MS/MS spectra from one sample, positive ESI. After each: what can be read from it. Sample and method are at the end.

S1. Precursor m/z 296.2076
57.0344[5] [C3H5O+] 59.0500[100] [C3H7O+]
87.0448[83] [C4H7O2+] 99.0811[2]
101.0604[9] [C5H9O2+] 117.0915[47] [C6H13O2+]
145.0868[1] 163.0971[3]
175.1333[10] [C9H19O3+] 203.1287[3]
233.1752[2] 251.1857[17] [C12H27O5+]
255.0991[2] 261.1706[1]
279.1807[30] [C13H27O6+]
ID: C13H30NO6+; most likely C13H26O6 as [M+NH4]+. No structure assigned. Estimated probability 1.00. Retention 749 s.
Possible structures for C13H26O6 [M+NH4]+ (probability): 0.09 CC(O)COC(C)COC(C)COC(C)COC=O (in silico) | 0.03 O=COCCCOCCCOCCCOCCCO (in silico) | 0.03 CC(COC(C)COC(C)COC(C)CO)OC=O (in silico) | 0.85 other

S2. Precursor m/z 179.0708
91.0549[24] [C7H7+] 93.0705[7] [C7H9+]
103.0549[5] [C8H7+] 108.0576[4]
109.0654[13] [C7H9O+] 118.0419[4]
119.0496[36] [C8H7O+] 121.0652[20] [C8H9O+]
123.0809[23] [C8H11O+] 128.9513[4]
133.0652[57] [C9H9O+] 136.0522[14] [C8H8O2+•]
137.0600[45] [C8H9O2+] 147.0443[9] [C9H7O2+]
149.0601[13] [C9H9O2+] 151.0757[100] [C9H11O2+]
161.0600[31] [C10H9O2+] 179.0709[44] [precursor]
ID: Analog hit: 7,8-dihydroxy-3,5,7-trimethyl-8H-isochromen-6-one | CC1=CC2=C(C)C(=O)C(C)(O)C(O)C2=CO1 | [M+H-H2O]+ | delta -26.0157 | -C2H2. Ion formula C10H11O3+. The scaffold is a hypothesis. Retention 751 s.

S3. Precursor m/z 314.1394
93.0706[1] 121.0652[21] [C8H9O+]
145.0287[13] [C9H5O2+] 177.0549[100] [C10H9O3+]
314.1390[46] [precursor]
ID: Ion formula C18H20NO4+; adduct and structure open. Likely class: Phenols. Estimated probability 1.00. Retention 766 s.

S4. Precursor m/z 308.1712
67.0550[19] [C5H7+] 81.0707[48] [C6H9+]
105.0192[5] [C3H5O4+] 123.1172[98] [C9H15+]
133.1016[36] [C10H13+] 141.1277[53] [C9H17O+]
151.1122[100] [C10H15O+] 159.1381[5] [C9H19O2+]
169.1230[36] [C10H17O2+] 187.1331[45] [C10H19O3+]
202.8958[13] 220.9060[23]
227.1283[10] [C12H19O4+] 243.9221[14]
255.1226[25] [C13H19O5+] 263.1284[5]
273.1336[84] [C13H21O6+] 291.1441[38] [C13H23O7+]
ID: C13H26NO7+; most likely C13H22O7 as [M+NH4]+. No structure assigned. Estimated probability 0.99. Retention 766 s.
Possible structures for C13H22O7 [M+NH4]+ (probability): 0.12 O=C(O)CC(=O)OCCCCCCCCC(O)C(=O)O (in silico) | 0.88 other

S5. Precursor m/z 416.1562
69.0343[10] [C4H5O+] 81.0343[8] [C5H5O+]
85.0291[68] [C4H5O2+] 87.0084[10] [C3H3O3+]
97.0291[35] [C5H5O2+] 99.0447[13] [C5H7O2+]
105.0188[44] [C3H5O4+] 108.0449[5]
109.0290[26] [C6H5O2+] 127.0394[100] [C6H7O3+]
145.0499[63] [C6H9O4+] 147.0293[5] [C5H7O5+]
159.0292[29] [C6H7O5+] 175.0755[5] [C11H11O2+]
213.0401[5] [C9H9O6+] 231.0504[30] [C9H11O7+]
249.0609[4] [C9H13O8+] 416.1563[5] [precursor]
ID: C18H26NO10+; most likely C18H22O10 as [M+NH4]+. No structure assigned. Estimated probability 0.99. Retention 773 s.

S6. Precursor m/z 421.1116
173.0574[1] [C9H10NaO2+] 227.0526[5] [C8H12NaO6+]
271.0427[3] [C9H12NaO8+] 277.0671[1]
335.1095[2] 336.0820[11] [C14H17NaO8+•]
377.1210[12] [C17H22NaO8+] 421.1111[100] [precursor]
ID: C18H22NaO10+; most likely C18H22O10 as [M+Na]+. No structure assigned. Estimated probability 0.98. Retention 774 s.

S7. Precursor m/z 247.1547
55.0187[15] [C3H3O+] 57.0343[2]
59.0500[38] [C3H7O+] 99.0445[5] [C5H7O2+]
113.0602[100] [C6H9O2+] 117.0914[6] [C6H13O2+]
141.0549[1] 175.0387[2]
201.0901[2]
ID: C12H23O5+; most likely C12H22O5 as [M+H]+. No structure assigned. Estimated probability 0.98. Retention 791 s.

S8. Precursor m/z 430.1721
69.0342[9] [C4H5O+] 81.0341[10] [C5H5O+]
85.0290[20] [C4H5O2+] 85.0655[29] [C5H9O+]
87.0083[3] 97.0289[20] [C5H5O2+]
99.0447[17] [C5H7O2+] 99.0810[2]
105.0190[14] [C3H5O4+] 109.0288[3]
127.0393[71] [C6H7O3+] 133.0650[5] [C9H9O+]
137.0597[8] [C8H9O2+] 145.0497[45] [C6H9O4+]
165.0912[100] [C10H13O2+] 231.0503[35] [C9H11O7+]
249.0610[17] [C9H13O8+] 266.0877[3]
ID: C19H28NO10+; most likely C19H24O10 as [M+NH4]+. No structure assigned. Estimated probability 0.99. Retention 816 s.
Possible structures for C19H24O10 [M+NH4]+ (probability): 0.47 C=CCc1ccc(OC2OC(COC(=O)CC(=O)O)C(O)C(O)C2O)c(OC)c1 | 0.53 other

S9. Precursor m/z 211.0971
55.0188[8] [C3H3O+] 105.0341[12] [C7H5O+]
113.9642[24] 119.0496[26] [C8H7O+]
123.0809[8] [C8H11O+] 125.0601[34] [C7H9O2+]
128.9513[10] 131.9747[8]
133.0650[9] [C9H9O+] 141.9589[7]
149.0602[26] [C9H9O2+] 149.9564[45]
151.0756[26] [C9H11O2+] 158.9617[38]
161.0601[27] [C10H9O2+] 179.0706[100] [C10H11O3+]
197.0812[18] [C10H13O4+] 211.0970[18] [precursor]
ID: C11H15O4+; most likely C11H14O4 as [M+H]+. No structure assigned. Estimated probability 0.91. Retention 819 s.
Possible structures for C11H14O4 [M+H]+ (probability): 0.27 Dimethyl carbate, COC(=O)C1C2C=CC(C2)C1C(=O)OC | 0.09 COC(=O)C1=COC(OC)C2CC=CC12 | 0.04 COC(=O)C=CC1CC1C=CC(=O)OC | 0.60 other

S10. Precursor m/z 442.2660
69.0342[12] [C4H5O+] 73.0292[51] [C3H5O2+]
85.0291[87] [C4H5O2+] 91.0397[6] [C3H7O3+]
97.0290[56] [C5H5O2+] 109.0290[7] [C6H5O2+]
115.0394[34] [C5H7O3+] 127.0394[42] [C6H7O3+]
133.0499[44] [C5H9O4+] 145.0499[100] [C6H9O4+]
150.0762[6] [C5H12NO4+] 163.0603[32] [C6H11O5+]
223.0603[6] [C11H11O5+] 241.0717[11] [C11H13O6+]
259.0815[23] 277.0915[6]
293.1964[20] [C14H29O6+] 295.1028[16]
ID: 2-octoxy-6-[[(2S,3R,4S,5R)-3,4,5-trihydroxyoxan-2-yl]oxymethyl]oxane-3,4,5-triol, C19H36O10, [M+NH4]+, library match (level 2). SMILES CCCCCCCCOC1OC(COC2OCC(O)C(O)C2O)C(O)C(O)C1O No standard was run, so an isomer is possible. Retention 824 s.

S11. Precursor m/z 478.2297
85.0291[35] [C4H5O2+] 87.0083[6] [C3H3O3+]
92.1053[4] 99.0447[7] [C5H7O2+]
105.0188[48] [C3H5O4+] 109.0292[7] [C6H5O2+]
125.0601[5] [C7H9O2+] 127.0392[46] [C6H7O3+]
135.1171[57] [C10H15+] 139.0756[4] [C8H11O2+]
145.0501[14] [C6H9O4+] 177.1280[7] [C12H17O+]
195.1384[100] [C12H19O2+] 213.0390[4]
231.0507[24] [C9H11O7+] 249.0605[5] [C9H13O8+]
443.1924[4] 478.2320[5] [precursor]
ID: C21H36NO11+; most likely C21H32O11 as [M+NH4]+. No structure assigned. Estimated probability 0.96. Retention 833 s.
Possible structures for C21H32O11 [M+NH4]+ (probability): 0.12 CCC=CCC1C(CC(=O)O)CCC1OC1OC(COC(=O)CC(=O)O)C(O)C(O)C1O (in silico) | 0.88 other

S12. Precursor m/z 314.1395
121.0652[21] [C8H9O+] 145.0287[14] [C9H5O2+]
177.0549[100] [C10H9O3+] 314.1391[50] [precursor]
ID: Ion formula C18H20NO4+; adduct and structure open. Likely class: Phenols. Estimated probability 1.00. Retention 839 s.

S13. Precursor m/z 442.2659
57.0343[8] [C3H5O+] 69.0343[20] [C4H5O+]
73.0292[28] [C3H5O2+] 85.0291[86] [C4H5O2+]
87.0448[25] [C4H7O2+] 91.0395[6] [C3H7O3+]
97.0291[64] [C5H5O2+] 109.0292[6] [C6H5O2+]
115.0395[99] [C5H7O3+] 127.0394[42] [C6H7O3+]
133.0499[88] [C5H9O4+] 145.0498[100] [C6H9O4+]
150.0765[13] [C5H12NO4+] 163.0603[29] [C6H11O5+]
241.0707[6] [C11H13O6+] 259.0811[12]
293.1961[25] [C14H29O6+] 295.1029[18]
ID: Level 2: 2-octoxy-6-[[(2S,3R,4S,5R)-3,4,5-trihydroxyoxan-2-yl]oxymethyl]oxane-3,4,5-triol | C19H36O10 | [M+NH4]+ | CCCCCCCCOC1OC(COC2OCC(O)C(O)C2O)C(O)C(O)C1O Stereochemistry is not determined. Retention 851 s.

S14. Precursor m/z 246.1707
85.0655[5] [C5H9O+] 109.1017[43] [C8H13+]
119.0860[4] [C9H11+] 123.1172[23] [C9H15+]
127.1121[56] [C8H15O+] 133.1015[2]
137.0963[9] [C9H13O+] 151.1119[7] [C10H15O+]
155.1069[16] [C9H15O2+] 161.0964[9] [C11H13O+]
169.1221[2] 173.1174[18] [C9H17O3+]
176.9723[2] 179.1069[40] [C11H15O2+]
183.1382[5] [C11H19O2+] 197.1176[100] [C11H17O3+]
211.1333[40] [C12H19O3+] 229.1435[9] [C12H21O4+]
ID: Ion formula C12H24NO4+; adduct and structure open. Likely class: Keto acids and derivatives. Estimated probability 1.00. Retention 854 s.

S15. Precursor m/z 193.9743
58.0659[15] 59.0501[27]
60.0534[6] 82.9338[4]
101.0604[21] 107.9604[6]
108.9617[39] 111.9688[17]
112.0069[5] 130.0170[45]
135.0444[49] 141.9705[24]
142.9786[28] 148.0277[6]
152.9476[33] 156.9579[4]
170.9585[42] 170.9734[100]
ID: No annotation. Retention 875 s.

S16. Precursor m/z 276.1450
55.0551[2] 60.0452[1]
61.0293[1] 79.0550[6] [C6H7+]
97.0655[100] [C6H9O+] 115.0759[19] [C6H11O2+]
139.0756[8] [C8H11O2+] 157.0863[54] [C8H13O3+]
160.0483[1] 199.0966[3]
226.8951[1] 252.8728[1]
ID: C12H22NO6+; most likely C12H18O6 as [M+NH4]+. No structure assigned. Likely class: Carboxylic acids and derivatives. Estimated probability 0.97. Retention 881 s.

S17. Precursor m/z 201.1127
55.0550[5] [C4H7+] 73.0655[6] [C4H9O+]
81.0706[17] [C6H9+] 83.0863[10] [C6H11+]
85.0655[14] [C5H9O+] 99.0811[17] [C6H11O+]
109.0655[10] [C7H9O+] 113.0601[4]
114.0556[2] 127.0758[100] [C7H11O2+]
128.9513[3] 129.9531[4]
131.9746[2] 141.0913[63] [C8H13O2+]
146.9621[3] 159.1019[25] [C8H15O3+]
159.9623[3] 201.1123[89] [precursor]
ID: Ion formula C10H17O4+; adduct and structure open. Estimated probability 0.99. Retention 915 s.

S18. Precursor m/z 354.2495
57.0344[4] 59.0500[100] [C3H7O+]
87.0447[93] [C4H7O2+] 99.0809[1]
101.0600[10] [C5H9O2+] 117.0914[59] [C6H13O2+]
145.0857[2] 175.1332[23] [C9H19O3+]
193.1433[1] 199.8600[1]
203.1277[8] 221.1387[1]
233.1750[5] [C12H25O4+] 248.9010[7]
309.2281[14] [C15H33O6+] 319.2109[2]
337.2223[45] [C16H33O7+] 354.2468[2] [precursor]
ID: C16H36NO7+; most likely C16H32O7 as [M+NH4]+. No structure assigned. Estimated probability 0.98. Retention 918 s.
Possible structures for C16H32O7 [M+NH4]+ (probability): 0.11 CC(O)COC(C)COC(C)COC(C)COC(C)COC=O (in silico) | 0.05 CC(COC(C)COC(C)COC(C)COC(C)CO)OC=O (in silico) | 0.84 other

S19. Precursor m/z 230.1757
81.0705[2] 83.0861[3]
93.0705[2] 107.0860[2]
111.0808[2] 121.1019[2]
149.1329[12] [C11H17+] 159.1177[3]
165.9631[2] 166.1593[12] [C11H20N+]
167.1433[5] [C11H19O+] 177.1279[2]
184.1699[6] [C11H22NO+] 194.1543[4] [C12H20NO+]
195.1384[4] 202.0946[3]
212.1649[100] [C12H22NO2+] 213.1494[2]
ID: C12H24NO3+; most likely C12H23NO3 as [M+H]+. No structure assigned. Likely class: Fatty Acyls. Estimated probability 0.98. Retention 931 s.
Possible structures for C12H23NO3 [M+H]+ (probability): 0.21 12-amino-12-oxododecanoic acid, NC(=O)CCCCCCCCCCC(=O)O (in silico) | 0.79 other

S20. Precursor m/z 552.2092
121.0651[6] [C8H9O+] 131.0501[2]
133.0651[16] [C9H9O+] 137.0600[100] [C8H9O2+]
145.0650[8] [C10H9O+] 151.0757[23] [C9H11O2+]
157.0656[3] 163.0756[28] [C10H11O2+]
171.0813[2] 175.0754[4] [C11H11O2+]
189.0914[8] [C12H13O2+] 203.1071[23] [C13H15O2+]
263.1072[8] [C18H15O2+] 295.1023[2]
295.1330[31] [C19H19O3+] 327.1194[2]
327.1594[78] [C20H23O4+] 538.5566[2]
ID: Best ion formula, uncertain: C26H34NO12+. Estimated probability 0.76. Retention 934 s.

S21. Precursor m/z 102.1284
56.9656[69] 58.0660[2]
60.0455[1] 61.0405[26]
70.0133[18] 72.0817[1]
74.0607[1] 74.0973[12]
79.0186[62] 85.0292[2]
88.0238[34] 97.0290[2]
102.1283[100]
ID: Unknown. Retention 946 s.

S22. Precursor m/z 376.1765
119.0861[6] [C9H11+] 123.0445[38] [C7H7O2+]
145.0652[11] [C10H9O+] 147.0445[4] [C9H7O2+]
147.0808[46] [C10H11O+] 149.0600[4] [C9H9O2+]
165.0547[5] [C9H9O3+] 175.0758[100] [C11H11O2+]
177.0914[4] 179.0706[32] [C10H11O3+]
185.0598[6] [C12H9O2+] 205.0869[4]
249.0912[4] [C17H13O2+] 265.0862[3]
277.0860[4] [C18H13O3+] 295.0971[5] [C18H15O4+]
309.1118[5] [C19H17O4+] 327.1232[49] [C19H19O5+]
ID: Ion formula C20H26NO6+; adduct and structure open. Estimated probability 1.00. Retention 957 s.

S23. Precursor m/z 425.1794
81.0703[1] 90.9773[1]
103.0484[1] 143.0193[1]
149.0816[1] 201.0378[1]
203.0529[1] 220.9345[3]
243.0481[10] [C8H12NaO7+] 245.0638[6] [C8H14NaO7+]
274.8929[1] 287.0054[1]
287.0378[50] [C9H12NaO9+] 288.9216[3]
289.0535[50] [C9H14NaO9+] 309.3762[1]
381.1887[3] [C18H30NaO7+] 425.1789[100] [precursor]
ID: C19H30NaO9+; most likely C19H30O9 as [M+Na]+. No structure assigned. Estimated probability 0.97. Retention 995 s.
Possible structures for C19H30O9 [M+Na]+ (probability): 0.49 C=CC(C)(CCC=C(C)C)OC1OC(COC(=O)CC(=O)O)C(O)C(O)C1O | 0.18 CC(C)=CCCC(C)=CCOC1OC(COC(=O)CC(=O)O)C(O)C(O)C1O | 0.33 other

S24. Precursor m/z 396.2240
69.0343[9] [C4H5O+] 81.0341[5] [C5H5O+]
85.0291[68] [C4H5O2+] 87.0084[17] [C3H3O3+]
97.0290[20] [C5H5O2+] 99.0447[12] [C5H7O2+]
105.0188[100] [C3H5O4+] 109.0290[24] [C6H5O2+]
127.0394[83] [C6H7O3+] 129.0185[2]
145.0499[41] [C6H9O4+] 159.0290[11] [C6H7O5+]
189.0391[4] [C7H9O6+] 213.0393[4] [C9H9O6+]
231.0504[35] 249.0612[16]
361.1861[4] [C17H29O8+] 396.2232[4] [precursor]
ID: C17H34NO9+; most likely C17H30O9 as [M+NH4]+. No structure assigned. Likely class: Fatty Acyls. Estimated probability 1.00. Retention 1016 s.
Possible structures for C17H30O9 [M+NH4]+ (probability): 0.17 CCCCCCCCOC1OC(COC(=O)CC(=O)O)C(O)C(O)C1O (in silico) | 0.83 other

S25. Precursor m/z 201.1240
56.0138[5] [C2H2NO+] 57.0707[74] [C4H9+]
58.0660[36] [C3H8N+] 95.0864[2]
99.0559[100] [C4H7N2O+] 109.1018[1]
114.0555[3] 128.9514[4]
129.0663[18] [C5H9N2O2+] 129.9530[3]
131.9748[1] 147.9622[3]
155.9751[2] 159.9670[1]
177.9564[1]
ID: Ion formula C9H17N2O3+; adduct and structure open. Estimated probability 0.98. Retention 1018 s.

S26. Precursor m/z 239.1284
57.0343[3] 59.0500[62] [C3H7O+]
89.0603[2] 105.0341[58] [C7H5O+]
117.0915[6] [C6H13O2+] 123.0446[2]
133.0864[1] 163.0756[100] [C10H11O2+]
ID: C13H19O4+; most likely C13H18O4 as [M+H]+. No structure assigned. Estimated probability 0.98. Retention 1022 s.
Possible structures for C13H18O4 [M+H]+ (probability): 0.14 2-[2-(2-methoxyethoxy)ethoxy]-1-phenylethanone, COCCOCCOCC(=O)c1ccccc1 | 0.09 1-(2-hydroxypropoxy)propan-2-yl benzoate, CC(O)COCC(C)OC(=O)c1ccccc1 | 0.77 other

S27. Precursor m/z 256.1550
57.0344[2] 59.0500[33] [C3H7O+]
89.0604[8] [C4H9O2+] 105.0340[21] [C7H5O+]
117.0915[12] [C6H13O2+] 123.0444[2]
133.0862[6] [C6H13O3+] 163.0756[100] [C10H11O2+]
232.9283[3] 239.1277[5] [C13H19O4+]
239.1494[8] 250.9402[1]
ID: C13H22NO4+; most likely C13H18O4 as [M+NH4]+. No structure assigned. Estimated probability 0.97. Retention 1028 s.
Possible structures for C13H18O4 [M+NH4]+ (probability): 0.13 1-(2-hydroxypropoxy)propan-2-yl benzoate, CC(O)COCC(C)OC(=O)c1ccccc1 | 0.10 1-(1-hydroxypropan-2-yloxy)propan-2-yl benzoate, CC(CO)OCC(C)OC(=O)c1ccccc1 | 0.04 2-(2-hydroxypropoxy)propyl benzoate, CC(O)COC(C)COC(=O)c1ccccc1 | 0.03 2-(1-hydroxypropan-2-yloxy)propyl benzoate, CC(CO)OC(C)COC(=O)c1ccccc1 | 0.70 other

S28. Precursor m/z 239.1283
57.0344[3] 59.0500[45] [C3H7O+]
89.0604[11] [C4H9O2+] 90.9774[3]
105.0341[55] [C7H5O+] 117.0916[5] [C6H13O2+]
123.0444[1] 133.0863[6] [C6H13O3+]
163.0756[100] [C10H11O2+]
ID: C13H19O4+; most likely C13H18O4 as [M+H]+. No structure assigned. Estimated probability 0.98. Retention 1046 s.
Possible structures for C13H18O4 [M+H]+ (probability): 0.14 2-[2-(2-methoxyethoxy)ethoxy]-1-phenylethanone, COCCOCCOCC(=O)c1ccccc1 | 0.09 1-(2-hydroxypropoxy)propan-2-yl benzoate, CC(O)COCC(C)OC(=O)c1ccccc1 | 0.77 other

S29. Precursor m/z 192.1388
59.0500[2] 60.0534[1]
72.0453[1] 100.0248[1]
100.0764[4] [C5H10NO+] 110.0092[3]
119.0496[62] [C8H7O+] 123.9648[1]
127.9893[1] 128.0197[20]
140.9823[2] 146.0302[5]
151.0356[2] 167.9774[1]
168.9777[4] 192.1387[100] [precursor]
ID: Ion formula C12H18NO+; adduct and structure open. Estimated probability 1.00. Retention 1052 s.

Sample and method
Sample origin: Piper betle
Acquired on: Q Exactive
Study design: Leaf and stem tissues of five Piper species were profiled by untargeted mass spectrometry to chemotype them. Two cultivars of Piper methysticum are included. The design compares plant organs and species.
Material: leaf
Study: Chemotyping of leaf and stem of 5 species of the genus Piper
